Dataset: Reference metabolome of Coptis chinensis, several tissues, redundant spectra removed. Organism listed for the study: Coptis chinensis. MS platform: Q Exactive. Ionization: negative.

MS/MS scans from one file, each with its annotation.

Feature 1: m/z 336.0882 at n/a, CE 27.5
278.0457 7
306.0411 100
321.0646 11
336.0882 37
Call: Composition C19H14NO5-; not identified further. Confidence 0.99.
Assigned peaks: 321.0646 = C18H11NO5-•; 336.0882 = C19H14NO5- (precursor)

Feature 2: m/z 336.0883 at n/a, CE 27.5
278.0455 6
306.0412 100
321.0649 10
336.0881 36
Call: Composition C19H14NO5-; not identified further. Confidence 0.99.

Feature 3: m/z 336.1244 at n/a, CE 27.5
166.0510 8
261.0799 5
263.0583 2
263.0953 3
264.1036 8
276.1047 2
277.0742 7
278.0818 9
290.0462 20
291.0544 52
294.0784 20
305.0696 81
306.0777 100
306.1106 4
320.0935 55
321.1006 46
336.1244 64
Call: Likely formula C20H19NO4 ([M-H]-, ion C20H18NO4-). Confidence 0.99.
Assigned peaks: 166.0510 = C8H8NO3-; 264.1036 = C17H14NO2- (loss of C3H4O2); 278.0818 = C17H12NO3- (loss of C3H6O); 294.0784 = C17H12NO4- (loss of C3H6); 306.0777 = C18H12NO4- (loss of C2H6); 320.0935 = C19H14NO4- (loss of CH4); 321.1006 = C19H15NO4-•; 336.1244 = C20H18NO4- (precursor)

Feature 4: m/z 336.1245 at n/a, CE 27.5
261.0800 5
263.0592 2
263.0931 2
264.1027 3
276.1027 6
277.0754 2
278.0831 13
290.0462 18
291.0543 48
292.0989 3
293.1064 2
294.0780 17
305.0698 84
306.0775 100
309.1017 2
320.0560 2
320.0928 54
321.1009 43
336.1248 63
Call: Likely formula C20H19NO4 ([M-H]-, ion C20H18NO4-). Confidence 0.99.
Assigned peaks: 276.1027 = C18H14NO2- (loss of C2H4O2); 278.0831 = C17H12NO3- (loss of C3H6O); 294.0780 = C17H12NO4- (loss of C3H6); 306.0775 = C18H12NO4- (loss of C2H6); 320.0928 = C19H14NO4- (loss of CH4); 321.1009 = C19H15NO4-•; 336.1248 = C20H18NO4- (precursor)

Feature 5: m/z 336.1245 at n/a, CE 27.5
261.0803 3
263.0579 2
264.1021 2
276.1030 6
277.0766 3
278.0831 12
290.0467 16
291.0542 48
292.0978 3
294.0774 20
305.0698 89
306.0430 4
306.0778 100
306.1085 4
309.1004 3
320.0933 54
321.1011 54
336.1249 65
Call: Likely formula C20H19NO4 ([M-H]-, ion C20H18NO4-). Confidence 0.99.
Assigned peaks: 276.1030 = C18H14NO2- (loss of C2H4O2); 278.0831 = C17H12NO3- (loss of C3H6O); 294.0774 = C17H12NO4- (loss of C3H6); 306.0778 = C18H12NO4- (loss of C2H6); 320.0933 = C19H14NO4- (loss of CH4); 321.1011 = C19H15NO4-•; 336.1249 = C20H18NO4- (precursor)

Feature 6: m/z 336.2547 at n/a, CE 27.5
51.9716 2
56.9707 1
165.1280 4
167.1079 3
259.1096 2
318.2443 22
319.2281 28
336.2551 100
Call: Composition C20H34NO3-; not identified further. Confidence 0.99.
Assigned peaks: 165.1280 = C11H17O-; 167.1079 = C10H15O2-; 318.2443 = C20H32NO2- (loss of H2O); 319.2281 = C20H31O3- (loss of NH3); 336.2551 = C20H34NO3- (precursor)

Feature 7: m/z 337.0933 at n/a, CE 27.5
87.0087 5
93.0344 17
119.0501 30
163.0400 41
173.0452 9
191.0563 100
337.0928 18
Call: C16H18O8, [M-H]-: 1,3,4-trihydroxy-5-[(E)-3-(4-hydroxyphenyl)prop-2-enoyl]oxycyclohexane-1-carboxylic acid or an isomer (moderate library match). O=C(C=Cc1ccc(O)cc1)OC1CC(O)(C(=O)O)CC(O)C1O.
Assigned peaks: 87.0087 = C3H3O3-; 93.0344 = C6H5O-; 119.0501 = C8H7O-; 163.0400 = C9H7O3-; 173.0452 = C7H9O5-; 191.0563 = C7H11O6-; 337.0928 = C16H17O8- (precursor)

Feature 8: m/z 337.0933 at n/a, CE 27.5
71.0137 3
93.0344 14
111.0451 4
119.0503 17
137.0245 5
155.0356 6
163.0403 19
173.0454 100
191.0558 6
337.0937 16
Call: [M-H]- of 4-P-Coumaroylquinic acid (C16H18O8); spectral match. O=C(C=Cc1ccc(O)cc1)OC1C(O)CC(O)(C(=O)O)CC1O. Belongs to Organooxygen compounds.
Assigned peaks: 71.0137 = C3H3O2-; 93.0344 = C6H5O-; 111.0451 = C6H7O2-; 119.0503 = C8H7O-; 137.0245 = C7H5O3-; 155.0356 = C7H7O4-; 163.0403 = C9H7O3- coumarate; 173.0454 = C7H9O5-; 191.0558 = C7H11O6- quinate; 337.0937 = C16H17O8- (precursor)

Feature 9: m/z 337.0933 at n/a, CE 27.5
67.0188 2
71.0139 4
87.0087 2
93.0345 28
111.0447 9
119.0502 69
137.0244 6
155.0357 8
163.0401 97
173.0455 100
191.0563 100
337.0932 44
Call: Level 2: 1,3,4-trihydroxy-5-[(E)-3-(4-hydroxyphenyl)prop-2-enoyl]oxycyclohexane-1-carboxylic acid | C16H18O8 | [M-H]- | O=C(C=Cc1ccc(O)cc1)OC1CC(O)(C(=O)O)CC(O)C1O The isomer 4-P-Coumaroylquinic acid (O=C(C=Cc1ccc(O)cc1)OC1C(O)CC(O)(C(=O)O)CC1O) fits about as well.
Assigned peaks: 87.0087 = C3H3O3-; 93.0345 = C6H5O-; 111.0447 = C6H7O2-; 119.0502 = C8H7O-; 155.0357 = C7H7O4-; 163.0401 = C9H7O3-; 173.0455 = C7H9O5-; 191.0563 = C7H11O6-; 337.0932 = C16H17O8- (precursor)

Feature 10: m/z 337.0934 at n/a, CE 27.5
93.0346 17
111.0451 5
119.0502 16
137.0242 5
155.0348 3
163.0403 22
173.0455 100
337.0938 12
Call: [M-H]-, C16H18O8, O=C(C=Cc1ccc(O)cc1)OC1C(O)CC(O)(C(=O)O)CC1O, 4-P-Coumaroylquinic acid [level 2].
Assigned peaks: 93.0346 = C6H5O-; 111.0451 = C6H7O2-; 119.0502 = C8H7O-; 137.0242 = C7H5O3-; 155.0348 = C7H7O4-; 163.0403 = C9H7O3- coumarate; 173.0455 = C7H9O5-; 337.0938 = C16H17O8- (precursor)

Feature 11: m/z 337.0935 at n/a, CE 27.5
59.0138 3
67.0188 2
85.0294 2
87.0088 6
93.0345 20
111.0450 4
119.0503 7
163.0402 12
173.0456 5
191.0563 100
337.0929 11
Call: Level 3: C16H18O8 | [M-H]- | 1,3,4-trihydroxy-5-[(E)-3-(4-hydroxyphenyl)prop-2-enoyl]oxycyclohexane-1-carboxylic acid or isomer | O=C(C=Cc1ccc(O)cc1)OC1CC(O)(C(=O)O)CC(O)C1O.
Assigned peaks: 93.0345 = C6H5O-; 111.0450 = C6H7O2-; 163.0402 = C9H7O3-; 173.0456 = C7H9O5-; 191.0563 = C7H11O6-; 337.0929 = C16H17O8- (precursor)

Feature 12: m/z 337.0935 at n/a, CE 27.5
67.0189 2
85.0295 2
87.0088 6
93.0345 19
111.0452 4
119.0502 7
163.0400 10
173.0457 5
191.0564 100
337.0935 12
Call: C16H18O8, seen as [M-H]-. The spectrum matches 1,3,4-trihydroxy-5-[(E)-3-(4-hydroxyphenyl)prop-2-enoyl]oxycyclohexane-1-carboxylic acid, O(C(=O)C=Cc1ccc(O)cc1)C1CC(O)(C(=O)O)CC(O)C1O (MSI level 2). Compound class: Organic oxygen compounds > Organooxygen compounds.
Assigned peaks: 93.0345 = C6H5O-; 111.0452 = C6H7O2-; 163.0400 = C9H7O3- coumarate; 173.0457 = C7H9O5-; 191.0564 = C7H11O6- quinate; 337.0935 = C16H17O8- (precursor)

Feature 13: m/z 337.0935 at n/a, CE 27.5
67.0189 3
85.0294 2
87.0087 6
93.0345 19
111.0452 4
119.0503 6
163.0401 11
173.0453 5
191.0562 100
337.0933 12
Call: C16H18O8, [M-H]-: 1,3,4-trihydroxy-5-[(E)-3-(4-hydroxyphenyl)prop-2-enoyl]oxycyclohexane-1-carboxylic acid or an isomer (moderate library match). O=C(C=Cc1ccc(O)cc1)OC1CC(O)(C(=O)O)CC(O)C1O.
Assigned peaks: 93.0345 = C6H5O-; 111.0452 = C6H7O2-; 163.0401 = C9H7O3-; 173.0453 = C7H9O5-; 191.0562 = C7H11O6-; 337.0933 = C16H17O8- (precursor)

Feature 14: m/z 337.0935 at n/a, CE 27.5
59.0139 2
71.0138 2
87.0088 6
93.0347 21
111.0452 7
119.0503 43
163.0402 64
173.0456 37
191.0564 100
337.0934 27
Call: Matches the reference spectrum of 1,3,4-trihydroxy-5-[(E)-3-(4-hydroxyphenyl)prop-2-enoyl]oxycyclohexane-1-carboxylic acid. Formula C16H18O8, ion [M-H]-, structure O=C(C=Cc1ccc(O)cc1)OC1CC(O)(C(=O)O)CC(O)C1O. Compound class: Organic oxygen compounds > Organooxygen compounds.
Assigned peaks: 59.0139 = C2H3O2- acetate or sugar cross-ring ion; 87.0088 = C3H3O3-; 93.0347 = C6H5O-; 111.0452 = C6H7O2-; 119.0503 = C8H7O-; 163.0402 = C9H7O3- coumarate; 173.0456 = C7H9O5-; 191.0564 = C7H11O6- quinate; 337.0934 = C16H17O8- (precursor)

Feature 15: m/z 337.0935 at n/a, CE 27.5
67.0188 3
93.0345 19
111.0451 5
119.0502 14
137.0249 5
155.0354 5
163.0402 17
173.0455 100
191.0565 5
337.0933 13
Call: Putatively 4-P-Coumaroylquinic acid (C16H18O8, [M-H]-): O=C(C=Cc1ccc(O)cc1)OC1C(O)CC(O)(C(=O)O)CC1O.
Assigned peaks: 67.0188 = C4H3O-; 93.0345 = C6H5O-; 111.0451 = C6H7O2-; 119.0502 = C8H7O-; 137.0249 = C7H5O3-; 155.0354 = C7H7O4-; 163.0402 = C9H7O3- coumarate; 173.0455 = C7H9O5-; 191.0565 = C7H11O6- quinate; 337.0933 = C16H17O8- (precursor)

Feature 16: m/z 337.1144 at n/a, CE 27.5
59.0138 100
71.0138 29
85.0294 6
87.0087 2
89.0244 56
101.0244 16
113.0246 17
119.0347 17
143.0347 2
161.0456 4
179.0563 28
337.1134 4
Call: Composition C13H21O10-; not identified further. Confidence 0.97.
Assigned peaks: 59.0138 = C2H3O2-; 71.0138 = C3H3O2-; 85.0294 = C4H5O2-; 89.0244 = C3H5O3-; 101.0244 = C4H5O3-; 113.0246 = C5H5O3-; 119.0347 = C4H7O4-; 179.0563 = C6H11O6-; 337.1134 = C13H21O10- (precursor)

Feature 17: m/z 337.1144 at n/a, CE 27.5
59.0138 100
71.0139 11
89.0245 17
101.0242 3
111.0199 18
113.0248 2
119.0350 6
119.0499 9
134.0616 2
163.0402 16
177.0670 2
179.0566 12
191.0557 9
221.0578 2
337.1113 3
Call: Composition C13H21O10-; not identified further. Confidence 0.97.
Assigned peaks: 59.0138 = C2H3O2-; 71.0139 = C3H3O2-; 89.0245 = C3H5O3-; 119.0350 = C4H7O4-; 119.0499 = C8H7O-; 163.0402 = C9H7O3-; 179.0566 = C6H11O6-; 191.0557 = C7H11O6-; 337.1113 = C13H21O10- (precursor)

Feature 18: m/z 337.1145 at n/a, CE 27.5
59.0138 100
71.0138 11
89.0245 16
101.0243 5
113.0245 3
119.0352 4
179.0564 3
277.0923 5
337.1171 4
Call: Composition C13H21O10-; not identified further. Confidence 0.97.
Assigned peaks: 59.0138 = C2H3O2-; 71.0138 = C3H3O2-; 89.0245 = C3H5O3-; 101.0243 = C4H5O3-; 119.0352 = C4H7O4-; 277.0923 = C11H17O8- (loss of C2H4O2); 337.1171 = C13H21O10- (precursor)

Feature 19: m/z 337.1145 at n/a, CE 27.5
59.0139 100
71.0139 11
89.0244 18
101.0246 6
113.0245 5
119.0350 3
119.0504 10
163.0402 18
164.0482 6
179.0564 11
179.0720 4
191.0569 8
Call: Composition C13H21O10-; not identified further. Confidence 0.97.
Assigned peaks: 59.0139 = C2H3O2-; 71.0139 = C3H3O2-; 89.0244 = C3H5O3-; 101.0246 = C4H5O3-; 113.0245 = C5H5O3-; 119.0504 = C8H7O-; 163.0402 = C9H7O3-; 179.0564 = C6H11O6-; 179.0720 = C10H11O3-; 191.0569 = C7H11O6-

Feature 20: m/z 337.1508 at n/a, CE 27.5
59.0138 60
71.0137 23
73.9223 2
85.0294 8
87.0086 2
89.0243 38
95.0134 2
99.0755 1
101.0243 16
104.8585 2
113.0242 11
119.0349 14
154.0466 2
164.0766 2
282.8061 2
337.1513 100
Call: Likely formula C14H26O9 ([M-H]-, ion C14H25O9-). Confidence 0.97.
Assigned peaks: 59.0138 = C2H3O2-; 71.0137 = C3H3O2-; 85.0294 = C4H5O2-; 89.0243 = C3H5O3-; 101.0243 = C4H5O3-; 113.0242 = C5H5O3-; 119.0349 = C4H7O4-; 337.1513 = C14H25O9- (precursor)

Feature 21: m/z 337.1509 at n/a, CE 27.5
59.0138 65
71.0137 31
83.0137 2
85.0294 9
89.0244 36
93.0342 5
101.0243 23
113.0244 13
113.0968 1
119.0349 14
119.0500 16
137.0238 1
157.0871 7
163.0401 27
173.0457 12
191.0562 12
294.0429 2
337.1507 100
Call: Tentative composition C14H25O9-. Confidence 0.89.
Assigned peaks: 59.0138 = C2H3O2-; 71.0137 = C3H3O2-; 85.0294 = C4H5O2-; 89.0244 = C3H5O3-; 93.0342 = C6H5O-; 101.0243 = C4H5O3-; 113.0244 = C5H5O3-; 119.0349 = C4H7O4-; 119.0500 = C8H7O-; 157.0871 = C8H13O3-; 163.0401 = C9H7O3-; 173.0457 = C7H9O5-; 191.0562 = C7H11O6-; 337.1507 = C14H25O9- (precursor)

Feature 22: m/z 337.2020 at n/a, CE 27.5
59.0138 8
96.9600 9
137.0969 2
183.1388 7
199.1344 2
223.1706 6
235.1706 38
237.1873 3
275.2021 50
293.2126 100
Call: Likely formula C19H30O5 ([M-H]-, ion C19H29O5-). Confidence 0.97.
Assigned peaks: 59.0138 = C2H3O2-; 183.1388 = C11H19O2-; 223.1706 = C14H23O2-; 235.1706 = C15H23O2-; 275.2021 = C18H27O2- (loss of CH2O3); 293.2126 = C18H29O3- (loss of CO2)
